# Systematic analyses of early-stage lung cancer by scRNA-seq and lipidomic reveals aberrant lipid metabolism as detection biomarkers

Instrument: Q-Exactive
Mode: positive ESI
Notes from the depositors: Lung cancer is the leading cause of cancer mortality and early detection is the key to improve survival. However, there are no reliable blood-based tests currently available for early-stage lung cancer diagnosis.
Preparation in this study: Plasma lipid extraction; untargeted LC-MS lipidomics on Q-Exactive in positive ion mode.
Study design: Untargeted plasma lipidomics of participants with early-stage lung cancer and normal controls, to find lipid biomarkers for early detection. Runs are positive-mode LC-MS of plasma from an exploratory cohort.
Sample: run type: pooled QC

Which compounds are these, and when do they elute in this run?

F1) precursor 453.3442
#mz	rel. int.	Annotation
59.061	29	C2H7N2+
61.029	28	C2H5O2+
69.071	27	C5H9+
89.060	69
96.081	173	C6H10N+
102.129	352	C6H16N+
113.108	92	C6H13N2+
114.092	442	C6H12NO+
120.081	28	C8H10N+
209.165	399	C12H21N2O+
226.192	128	C12H24N3O+
228.160	94	C12H22NO3+
322.250	215	C18H32N3O2+
339.273	34
340.258	28
435.335	373	C24H43N4O3+
436.336	85
453.345	1000	C24H45N4O4+ precursor
F2) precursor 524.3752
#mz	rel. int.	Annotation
57.071	103	C4H9+
59.061	224
60.082	48	C3H10N+
71.086	76	C5H11+
73.029	191	C3H5O2+
85.102	93	C6H13+
86.097	113	C5H12N+
89.061	99
91.928	63
91.932	137
104.108	635	C5H14NO+
111.045	61	C6H7O2+
125.001	64	C2H6O4P+
129.055	54	C6H9O3+
184.074	1000
237.999	59
479.403	70
524.372	345	C26H55NO7P+ precursor
F3) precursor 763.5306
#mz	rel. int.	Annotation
59.061	1000	C2H7N2+
91.929	102
91.935	44
102.129	66	C6H16N+
763.527	119
F4) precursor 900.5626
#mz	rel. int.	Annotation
67.055	244	C5H7+
69.071	61	C5H9+
79.055	185	C6H7+
81.071	278	C6H9+
83.086	84	C6H11+
86.097	74
91.055	64	C7H7+
91.930	67
95.086	236	C7H11+
105.071	58	C8H9+
109.102	104	C8H13+
125.000	93
184.074	1000
601.518	235
602.526	82
603.529	54
623.506	413
624.511	80
F5) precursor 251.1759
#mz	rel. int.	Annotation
58.066	57	C3H8N+
59.050	109	C3H7O+
74.061	40	C3H8NO+
75.045	663	C3H7O2+
86.097	1000	C5H12N+
87.100	40
88.076	186	C4H10NO+
119.050	88	C8H7O+
120.081	65	C8H10N+
130.087	153	C6H12NO2+
146.060	77
148.076	67	C9H10NO+
149.024	41
159.092	44
164.107	44	C10H14NO+
187.087	77
219.113	41
251.176	454	C14H23N2O2+ precursor

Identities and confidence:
F1 (453.3442): Composition C24H45N4O4+; not identified further. Class: Lactams. RT 1.69 min.
F2 (524.3752): Composition C26H55NO7P+; not identified further. Confidence 1.00. RT 7.98 min.
F3 (763.5306): Composition C39H75N2O12+; not identified further. Another ion of the same compound would help confirm this. RT 3.14 min.
F4 (900.5626): PI 38:6, C47H79O13P, [M+NH4]+; phosphatidylinositol by its class-specific fragments. Only the total of carbons and double bonds is known. RT 9.73 min.
F5 (251.1759): Likely formula C14H22N2O2 ([M+H]+, ion C14H23N2O2+). Confidence 0.88. RT 1.87 min.
